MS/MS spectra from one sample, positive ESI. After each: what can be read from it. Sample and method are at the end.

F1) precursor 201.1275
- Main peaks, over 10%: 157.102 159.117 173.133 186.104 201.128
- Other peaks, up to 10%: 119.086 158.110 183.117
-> The ion is C14H17O+. Eluted at 5.9 min.
Peak assignments: 119.086 = C9H11+ loss of C5H6O; 157.102 = C12H13+ loss of C2H4O; 159.117 = C12H15+ loss of C2H2O; 173.133 = C13H17+ loss of CO; 183.117 = C14H15+ loss of H2O; 186.104 = C13H14O+•; 201.128 = C14H17O+ (precursor)

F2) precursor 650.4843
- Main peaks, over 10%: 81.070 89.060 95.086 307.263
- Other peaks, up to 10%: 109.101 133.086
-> Likely formula C34H64O10 ([M+NH4]+, ion C34H68NO10+). Likely class: Fatty Acyls. Eluted at 6.4 min.
Peak assignments: 81.070 = C6H9+; 95.086 = C7H11+; 109.101 = C8H13+; 307.263 = C20H35O2+
Structure candidates for C34H64O10 [M+NH4]+, most likely first: 0.19 CCCCCC=CCC=CCCCCCCCC(=O)OCCOCCOCCOCCOCCOCCOCCOCCO (in silico); 0.81 none of these

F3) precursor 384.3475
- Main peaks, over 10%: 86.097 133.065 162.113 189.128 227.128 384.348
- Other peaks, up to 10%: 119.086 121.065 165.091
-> Best ion formula, uncertain: C23H46NO3+. Eluted at 5.9 min.
Peak assignments: 86.097 = C5H12N+; 119.086 = C9H11+; 121.065 = C8H9O+; 133.065 = C9H9O+; 162.113 = C7H16NO3+; 165.091 = C10H13O2+; 189.128 = C13H17O+ loss of C10H29NO2; 384.348 = C23H46NO3+ (precursor)

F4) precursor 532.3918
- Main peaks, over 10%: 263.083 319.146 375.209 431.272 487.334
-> The ion is C32H55NO3P+. Eluted at 7.5 min.
Peak assignments: 263.083 = C14H16O3P+; 319.146 = C18H24O3P+; 375.209 = C22H32O3P+ loss of C10H23N; 431.272 = C26H40O3P+ loss of C6H15N; 487.334 = C30H48O3P+ loss of C2H7N

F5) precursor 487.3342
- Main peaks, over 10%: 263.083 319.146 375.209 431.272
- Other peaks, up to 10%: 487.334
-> Likely formula C30H47O3P ([M+H]+, ion C30H48O3P+). Eluted at 7.5 min.
Peak assignments: 263.083 = C14H16O3P+; 319.146 = C18H24O3P+ loss of C12H24; 375.209 = C22H32O3P+ loss of C8H16; 431.272 = C26H40O3P+ loss of C4H8; 487.334 = C30H48O3P+ (precursor)
Structure candidates for C30H47O3P [M+H]+, most likely first: 0.08 CCP(=O)(Oc1ccc(C(C)(C)C)cc1C(C)(C)C)Oc1ccc(C(C)(C)C)cc1C(C)(C)C (in silico); 0.06 bis(2,4-ditert-butyl-6-methylphenyl) hydrogen phosphite, Cc1cc(C(C)(C)C)cc(C(C)(C)C)c1OP(O)Oc1c(C)cc(C(C)(C)C)cc1C(C)(C)C; 0.04 bis(2,4-ditert-butylphenyl) ethyl phosphite, CCOP(Oc1ccc(C(C)(C)C)cc1C(C)(C)C)Oc1ccc(C(C)(C)C)cc1C(C)(C)C; 0.04 bis(2,6-ditert-butyl-4-methylphenyl) hydrogen phosphite, Cc1cc(C(C)(C)C)c(OP(O)Oc2c(C(C)(C)C)cc(C)cc2C(C)(C)C)c(C(C)(C)C)c1; 0.78 none of these

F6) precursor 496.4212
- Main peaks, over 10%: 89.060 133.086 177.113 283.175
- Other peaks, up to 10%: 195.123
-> Likely formula C26H54O7 ([M+NH4]+, ion C26H58NO7+). Likely class: Organooxygen compounds. Eluted at 6.3 min.
Peak assignments: 195.123 = C8H19O5+; 283.175 = C12H27O7+
Structure candidates for C26H54O7 [M+NH4]+, most likely first: 0.30 3,6,9,12,15,18-Hexaoxadotriacontan-1-ol, CCCCCCCCCCCCCCOCCOCCOCCOCCOCCOCCO; 0.07 CCCCCCCCCCCCC(C)OCCOCCOCCOCCOCCOCCO (in silico); 0.63 none of these

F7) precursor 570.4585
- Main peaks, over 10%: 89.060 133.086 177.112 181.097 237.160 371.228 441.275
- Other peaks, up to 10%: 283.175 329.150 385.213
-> Likely formula C29H60O9 ([M+NH4]+, ion C29H64NO9+). Eluted at 6.0 min.
Peak assignments: 89.060 = C4H9O2+; 133.086 = C6H13O3+; 177.112 = C8H17O4+; 283.175 = C12H27O7+; 371.228 = C16H35O9+ loss of C13H29N
Structure candidates for C29H60O9 [M+NH4]+, most likely first: 0.26 CCCCCCCCCCCC(C)OCCOCCOCCOCCOCCOCCOCCOCCO; 0.14 CCCCCCCCCCCCCOCCOCCOCCOCCOCCOCCOCCOCCO; 0.04 CCCCCCCCCCC(CC)OCCOCCOCCOCCOCCOCCOCCOCCO (in silico); 0.03 CCCCCCC(CCCCCC)OCCOCCOCCOCCOCCOCCOCCOCCO (in silico); 0.53 none of these

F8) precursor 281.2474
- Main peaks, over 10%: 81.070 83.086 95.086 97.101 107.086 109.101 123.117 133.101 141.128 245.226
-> The ion is C18H33O2+. Likely class: Fatty Acyls. Eluted at 5.8 min.
Peak assignments: 81.070 = C6H9+; 83.086 = C6H11+ loss of C12H22O2; 95.086 = C7H11+ loss of C11H22O2; 97.101 = C7H13+ loss of C11H20O2; 107.086 = C8H11+ loss of C10H22O2; 109.101 = C8H13+ loss of C10H20O2; 123.117 = C9H15+ loss of C9H18O2; 133.101 = C10H13+ loss of C8H20O2; 141.128 = C9H17O+ loss of C9H16O; 245.226 = C18H29+ loss of 2 H2O

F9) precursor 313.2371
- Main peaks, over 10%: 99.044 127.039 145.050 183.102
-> Likely formula C18H32O4 ([M+H]+, ion C18H33O4+). Likely class: Fatty Acyls. Eluted at 6.5 min.
Peak assignments: 99.044 = C5H7O2+; 127.039 = C6H7O3+ loss of C12H26O; 145.050 = C6H9O4+ loss of C12H24; 183.102 = C10H15O3+ loss of C8H18O

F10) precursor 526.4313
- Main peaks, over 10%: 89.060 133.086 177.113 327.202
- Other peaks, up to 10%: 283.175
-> Likely formula C27H56O8 ([M+NH4]+, ion C27H60NO8+). Likely class: Organooxygen compounds. Eluted at 6.0 min.
Peak assignments: 283.175 = C12H27O7+; 327.202 = C14H31O8+ loss of C13H29N
Structure candidates for C27H56O8 [M+NH4]+, most likely first: 0.19 CCCCCCCCCCCCCOCCOCCOCCOCCOCCOCCOCCO; 0.10 CCCCCCCCCCCC(C)OCCOCCOCCOCCOCCOCCOCCO (in silico); 0.71 none of these

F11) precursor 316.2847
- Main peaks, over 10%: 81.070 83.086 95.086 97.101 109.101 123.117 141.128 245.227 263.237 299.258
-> The ion is C18H38NO3+. Likely class: Fatty Acyls. Eluted at 5.8 min.
Peak assignments: 81.070 = C6H9+; 83.086 = C6H11+; 95.086 = C7H11+; 97.101 = C7H13+; 109.101 = C8H13+; 123.117 = C9H15+ loss of C9H23NO3; 141.128 = C9H17O+ loss of C9H21NO2; 245.227 = C18H29+ loss of H9NO3; 263.237 = C18H31O+ loss of 2 H2O + NH3; 299.258 = C18H35O3+ loss of NH3

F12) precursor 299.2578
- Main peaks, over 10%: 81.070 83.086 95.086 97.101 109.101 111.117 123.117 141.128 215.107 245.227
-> The ion is C18H35O3+. Eluted at 5.8 min.
Peak assignments: 81.070 = C6H9+; 83.086 = C6H11+; 95.086 = C7H11+; 97.101 = C7H13+; 109.101 = C8H13+ loss of C10H22O3; 111.117 = C8H15+ loss of C10H20O3; 123.117 = C9H15+ loss of C9H20O3; 141.128 = C9H17O+ loss of C9H18O2; 245.227 = C18H29+ loss of 3 H2O

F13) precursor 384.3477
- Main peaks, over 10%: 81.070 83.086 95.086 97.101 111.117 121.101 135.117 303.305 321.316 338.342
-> Likely formula C23H45NO3 ([M+H]+, ion C23H46NO3+). Eluted at 6.8 min.
Peak assignments: 81.070 = C6H9+; 83.086 = C6H11+; 95.086 = C7H11+; 97.101 = C7H13+; 111.117 = C8H15+; 121.101 = C9H13+; 135.117 = C10H15+; 303.305 = C22H39+ loss of CH7NO3; 321.316 = C22H41O+ loss of CH5NO2; 338.342 = C22H44NO+ loss of CH2O2
Structure candidates for C23H45NO3 [M+H]+, most likely first: 0.14 23-amino-23-oxotricosanoic acid, NC(=O)CCCCCCCCCCCCCCCCCCCCCC(=O)O; 0.86 none of these

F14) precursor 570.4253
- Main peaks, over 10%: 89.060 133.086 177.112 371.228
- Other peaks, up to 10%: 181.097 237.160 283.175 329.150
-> Antioxidant 1024, CC(C)(C)c1cc(CCC(=O)NNC(=O)CCc2cc(C(C)(C)C)c(O)c(C(C)(C)C)c2)cc(C(C)(C)C)c1O; C34H52N2O4, [M+NH4]+. No standard was run. Eluted at 6.0 min.
Peak assignments: 181.097 = C9H13N2O2+; 237.160 = C13H21N2O2+; 329.150 = C18H21N2O4+
Structure candidates for C34H52N2O4 [M+NH4]+, most likely first: 0.90 Antioxidant 1024, CC(C)(C)c1cc(CCC(=O)NNC(=O)CCc2cc(C(C)(C)C)c(O)c(C(C)(C)C)c2)cc(C(C)(C)C)c1O; 0.10 none of these

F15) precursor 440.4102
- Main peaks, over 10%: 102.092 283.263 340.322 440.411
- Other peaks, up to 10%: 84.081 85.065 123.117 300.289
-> Likely formula C27H53NO3 ([M+H]+, ion C27H54NO3+). Likely class: Fatty Acyls. Eluted at 5.7 min.
Peak assignments: 84.081 = C5H10N+; 85.065 = C5H9O+; 102.092 = C5H12NO+; 123.117 = C9H15+; 283.263 = C18H35O2+ loss of C9H19NO; 300.289 = C18H38NO2+ loss of C9H16O; 340.322 = C21H42NO2+ loss of C6H12O; 440.411 = C27H54NO3+ (precursor)
Structure candidates for C27H53NO3 [M+H]+, most likely first: 0.20 CCCCCCCCCCCCCCCC(=O)OCCN1C(C)(C)CC(O)CC1(C)C (in silico); 0.80 none of these

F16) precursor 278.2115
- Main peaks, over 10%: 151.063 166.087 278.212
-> 2-Ethylhexyl 4-(dimethylamino)benzoate, CCCCC(CC)COC(=O)c1ccc(N(C)C)cc1; C17H27NO2, [M+H]+. No standard was run. Likely class: Benzene and substituted derivatives. Eluted at 6.3 min.
Peak assignments: 151.063 = C8H9NO2+•; 166.087 = C9H12NO2+ (piece *OC(=O)c1ccc(N(C)C)cc1); 278.212 = C17H28NO2+ (precursor)
Structure candidates for C17H27NO2 [M+H]+, most likely first: 0.93 2-Ethylhexyl 4-(dimethylamino)benzoate, CCCCC(CC)COC(=O)c1ccc(N(C)C)cc1; 0.07 none of these

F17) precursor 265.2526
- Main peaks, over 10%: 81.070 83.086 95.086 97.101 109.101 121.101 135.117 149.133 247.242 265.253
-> The ion is C18H33O+. Likely class: Fatty Acyls. Eluted at 5.6 min.
Peak assignments: 81.070 = C6H9+ loss of C12H24O; 83.086 = C6H11+ loss of C12H22O; 95.086 = C7H11+ loss of C11H22O; 97.101 = C7H13+ loss of C11H20O; 109.101 = C8H13+ loss of C10H20O; 121.101 = C9H13+ loss of C9H20O; 135.117 = C10H15+ loss of C8H18O; 149.133 = C11H17+ loss of C7H16O; 247.242 = C18H31+ loss of H2O; 265.253 = C18H33O+ (precursor)

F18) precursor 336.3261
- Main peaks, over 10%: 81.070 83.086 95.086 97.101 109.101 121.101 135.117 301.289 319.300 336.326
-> Likely formula C22H41NO ([M+H]+, ion C22H42NO+). Eluted at 5.9 min.
Peak assignments: 81.070 = C6H9+; 83.086 = C6H11+; 95.086 = C7H11+; 97.101 = C7H13+; 109.101 = C8H13+; 121.101 = C9H13+; 135.117 = C10H15+; 301.289 = C22H37+ loss of H2O + NH3; 319.300 = C22H39O+ loss of NH3; 336.326 = C22H42NO+ (precursor)

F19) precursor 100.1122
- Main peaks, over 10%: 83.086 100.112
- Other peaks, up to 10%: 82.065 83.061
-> The ion is C6H14N+. Eluted at 7.2 min.
Peak assignments: 83.086 = C6H11+ loss of NH3; 100.112 = C6H14N+ (precursor)

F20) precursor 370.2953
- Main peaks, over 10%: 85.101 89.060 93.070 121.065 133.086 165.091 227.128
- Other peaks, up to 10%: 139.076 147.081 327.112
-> Likely formula C21H36O4 ([M+NH4]+, ion C21H40NO4+). Likely class: Phenol ethers. Eluted at 5.6 min.
Peak assignments: 85.101 = C6H13+; 93.070 = C7H9+; 121.065 = C8H9O+; 139.076 = C8H11O2+; 147.081 = C10H11O+; 165.091 = C10H13O2+; 227.128 = C12H19O4+ loss of C9H21N
Structure candidates for C21H36O4 [M+NH4]+, most likely first: 0.29 CCCCCCC(C)(C)c1ccc(OCCOCCOCCO)cc1; 0.71 none of these

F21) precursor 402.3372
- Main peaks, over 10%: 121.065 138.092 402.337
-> Likely formula C26H43NO2 ([M+H]+, ion C26H44NO2+). Likely class: Phenols. Eluted at 6.5 min.
Peak assignments: 121.065 = C8H9O+; 138.092 = C8H12NO+; 402.337 = C26H44NO2+ (precursor)

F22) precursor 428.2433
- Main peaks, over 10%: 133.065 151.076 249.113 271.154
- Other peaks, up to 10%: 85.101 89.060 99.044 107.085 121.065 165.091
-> Best ion formula, uncertain: C25H34NO5+. Eluted at 5.8 min.
Peak assignments: 85.101 = C6H13+; 99.044 = C5H7O2+; 107.085 = C8H11+; 121.065 = C8H9O+; 133.065 = C9H9O+; 151.076 = C9H11O2+; 165.091 = C10H13O2+; 249.113 = C14H17O4+ loss of C11H17NO; 271.154 = C14H23O5+ loss of C11H11N

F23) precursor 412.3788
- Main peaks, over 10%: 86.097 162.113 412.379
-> The ion is C25H50NO3+. Eluted at 6.6 min.
Peak assignments: 86.097 = C5H12N+; 162.113 = C7H16NO3+; 412.379 = C25H50NO3+ (precursor)

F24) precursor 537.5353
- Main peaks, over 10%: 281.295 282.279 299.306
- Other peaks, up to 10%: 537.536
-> The ion is C34H69N2O2+. Likely class: Fatty Acyls. Eluted at 9.4 min.
Peak assignments: 281.295 = C18H37N2+; 282.279 = C18H36NO+; 299.306 = C18H39N2O+; 537.536 = C34H69N2O2+ (precursor)

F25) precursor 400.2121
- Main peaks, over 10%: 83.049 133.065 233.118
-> Likely formula C23H26O5 ([M+NH4]+, ion C23H30NO5+). Likely class: Benzene and substituted derivatives. Eluted at 5.6 min.
Peak assignments: 83.049 = C5H7O+; 133.065 = C9H9O+; 233.118 = C14H17O3+ loss of C9H13NO2

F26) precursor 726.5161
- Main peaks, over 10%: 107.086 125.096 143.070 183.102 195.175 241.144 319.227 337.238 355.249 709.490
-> The ion is C40H72NO10+. Eluted at 7.5 min.
Peak assignments: 107.086 = C8H11+; 125.096 = C8H13O+; 143.070 = C7H11O3+; 183.102 = C10H15O3+; 195.175 = C13H23O+; 241.144 = C13H21O4+; 319.227 = C20H31O3+; 337.238 = C20H33O4+; 355.249 = C20H35O5+; 709.490 = C40H69O10+ loss of NH3

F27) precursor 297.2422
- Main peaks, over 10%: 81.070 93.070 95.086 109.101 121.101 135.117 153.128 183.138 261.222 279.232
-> The ion is C18H33O3+. Eluted at 5.6 min.
Peak assignments: 81.070 = C6H9+; 93.070 = C7H9+; 95.086 = C7H11+; 109.101 = C8H13+ loss of C10H20O3; 121.101 = C9H13+ loss of C9H20O3; 135.117 = C10H15+ loss of C8H18O3; 153.128 = C10H17O+ loss of C8H16O2; 183.138 = C11H19O2+ loss of C7H14O; 261.222 = C18H29O+ loss of 2 H2O; 279.232 = C18H31O2+ loss of H2O

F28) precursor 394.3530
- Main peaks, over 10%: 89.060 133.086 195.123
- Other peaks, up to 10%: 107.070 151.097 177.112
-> Likely formula C21H44O5 ([M+NH4]+, ion C21H48NO5+). Likely class: Organooxygen compounds. Eluted at 6.0 min.
Peak assignments: 107.070 = C4H11O3+; 151.097 = C6H15O4+; 195.123 = C8H19O5+ loss of C13H29N
Structure candidates for C21H44O5 [M+NH4]+, most likely first: 0.13 2-[2-[2-(2-tridecoxyethoxy)ethoxy]ethoxy]ethanol, CCCCCCCCCCCCCOCCOCCOCCOCCO; 0.06 2-[2-[2-(2-tridecan-7-yloxyethoxy)ethoxy]ethoxy]ethanol, CCCCCCC(CCCCCC)OCCOCCOCCOCCO; 0.04 CCCCCCCCCCCC(C)OCCOCCOCCOCCO (in silico); 0.77 none of these

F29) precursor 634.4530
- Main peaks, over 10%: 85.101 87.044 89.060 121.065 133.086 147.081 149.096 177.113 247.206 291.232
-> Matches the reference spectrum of Nonoxynol-9. Formula C33H60O10, ion [M+NH4]+, structure CCCCCCCCCc1ccc(OCCOCCOCCOCCOCCOCCOCCOCCOCCO)cc1. Eluted at 5.6 min.
Peak assignments: 85.101 = C6H13+ (piece *CCCCCC); 87.044 = C4H7O2+; 89.060 = C4H9O2+ (piece *CCOCCO); 121.065 = C8H9O+; 133.086 = C6H13O3+ (piece *CCOCCOCCO); 147.081 = C10H11O+; 149.096 = C10H13O+; 177.113 = C8H17O4+ (piece *CCOCCOCCOCCO); 247.206 = C17H27O+ (piece *CCOc1ccc(CCCCCCCCC)cc1); 291.232 = C19H31O2+ (piece *CCOCCOc1ccc(CCCCCCCCC)cc1)

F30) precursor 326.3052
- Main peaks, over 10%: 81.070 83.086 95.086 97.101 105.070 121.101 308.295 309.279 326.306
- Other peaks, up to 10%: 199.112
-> [M+H]+ of NAE 18:1, C20H39NO2. Eluted at 6.0 min.
Peak assignments: 81.070 = C6H9+; 83.086 = C6H11+; 95.086 = C7H11+; 97.101 = C7H13+; 105.070 = C8H9+; 121.101 = C9H13+; 308.295 = C20H38NO+ loss of H2O; 309.279 = C20H37O2+ loss of NH3; 326.306 = C20H40NO2+ (precursor)

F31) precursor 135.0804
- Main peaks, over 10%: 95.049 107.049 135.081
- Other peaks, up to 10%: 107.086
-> The ion is C9H11O+. Likely class: Phenol ethers. Eluted at 6.0 min.
Peak assignments: 95.049 = C6H7O+ loss of C3H4; 107.049 = C7H7O+ loss of C2H4; 107.086 = C8H11+ loss of CO; 135.081 = C9H11O+ (precursor)

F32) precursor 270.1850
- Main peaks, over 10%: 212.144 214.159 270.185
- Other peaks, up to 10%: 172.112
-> Likely formula C18H23NO ([M+H]+, ion C18H24NO+). Likely class: Indoles and derivatives. Eluted at 5.6 min.
Peak assignments: 172.112 = C12H14N+ loss of C6H10O; 212.144 = C15H18N+ loss of C3H6O; 214.159 = C15H20N+ loss of C3H4O; 270.185 = C18H24NO+ (precursor)

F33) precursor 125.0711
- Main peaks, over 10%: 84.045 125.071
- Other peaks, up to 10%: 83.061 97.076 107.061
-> The ion is C6H9N2O+. Eluted at 7.2 min.
Peak assignments: 83.061 = C4H7N2+ loss of C2H2O; 84.045 = C4H6NO+ loss of C2H3N; 97.076 = C5H9N2+ loss of CO; 107.061 = C6H7N2+ loss of H2O; 125.071 = C6H9N2O+ (precursor)

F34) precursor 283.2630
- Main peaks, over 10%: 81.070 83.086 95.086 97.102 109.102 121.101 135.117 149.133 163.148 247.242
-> The ion is C18H35O2+. Eluted at 5.7 min.
Peak assignments: 81.070 = C6H9+; 83.086 = C6H11+; 95.086 = C7H11+ loss of C11H24O2; 97.102 = C7H13+ loss of C11H22O2; 109.102 = C8H13+ loss of C10H22O2; 121.101 = C9H13+ loss of C9H22O2; 135.117 = C10H15+ loss of C8H20O2; 149.133 = C11H17+ loss of C7H18O2; 247.242 = C18H31+ loss of 2 H2O

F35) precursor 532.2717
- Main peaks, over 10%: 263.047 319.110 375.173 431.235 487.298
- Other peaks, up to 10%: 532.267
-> No confident match or formula. Eluted at 6.1 min.

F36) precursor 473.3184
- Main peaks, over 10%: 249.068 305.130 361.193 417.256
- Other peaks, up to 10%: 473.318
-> Likely formula C29H45O3P ([M+H]+, ion C29H46O3P+). Likely class: Benzene and substituted derivatives. Eluted at 7.3 min.
Peak assignments: 249.068 = C13H14O3P+; 305.130 = C17H22O3P+ loss of C12H24; 361.193 = C21H30O3P+ loss of C8H16; 417.256 = C25H38O3P+ loss of C4H8; 473.318 = C29H46O3P+ (precursor)
Structure candidates for C29H45O3P [M+H]+, most likely first: 0.25 CC(C)(C)c1ccc(OP(C)(=O)Oc2ccc(C(C)(C)C)cc2C(C)(C)C)c(C(C)(C)C)c1; 0.14 bis(2,4-ditert-butylphenyl) methyl phosphite, COP(Oc1ccc(C(C)(C)C)cc1C(C)(C)C)Oc1ccc(C(C)(C)C)cc1C(C)(C)C; 0.11 Cc1cc(C(C)(C)C)c(OP(O)Oc2ccc(C(C)(C)C)cc2C(C)(C)C)c(C(C)(C)C)c1; 0.50 none of these

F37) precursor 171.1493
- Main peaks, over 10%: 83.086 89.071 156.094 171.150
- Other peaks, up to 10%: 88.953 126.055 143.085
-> Likely formula C9H18N2O ([M+H]+, ion C9H19N2O+). Eluted at 5.8 min.
Peak assignments: 83.086 = C6H11+ loss of C3H8N2O; 89.071 = C3H9N2O+ loss of C6H10; 171.150 = C9H19N2O+ (precursor)
Structure candidates for C9H18N2O [M+H]+, most likely first: 0.10 2-amino-N-cyclohexylpropanamide, CC(N)C(=O)NC1CCCCC1; 0.90 none of these

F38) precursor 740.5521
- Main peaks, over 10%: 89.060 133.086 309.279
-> Likely formula C38H74O12 ([M+NH4]+, ion C38H78NO12+). Likely class: Fatty Acyls. Eluted at 6.7 min.
Peak assignments: 89.060 = C4H9O2+; 133.086 = C6H13O3+; 309.279 = C20H37O2+
Structure candidates for C38H74O12 [M+NH4]+, most likely first: 0.22 CCCCCCCCC=CCCCCCCCC(=O)OCCOCCOCCOCCOCCOCCOCCOCCOCCOCCO (in silico); 0.78 none of these

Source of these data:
Organism: Homo sapiens
Acquired on: Q Exactive
Run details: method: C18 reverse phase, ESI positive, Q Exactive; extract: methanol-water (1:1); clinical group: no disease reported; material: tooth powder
Study: phase2 1000 teeth
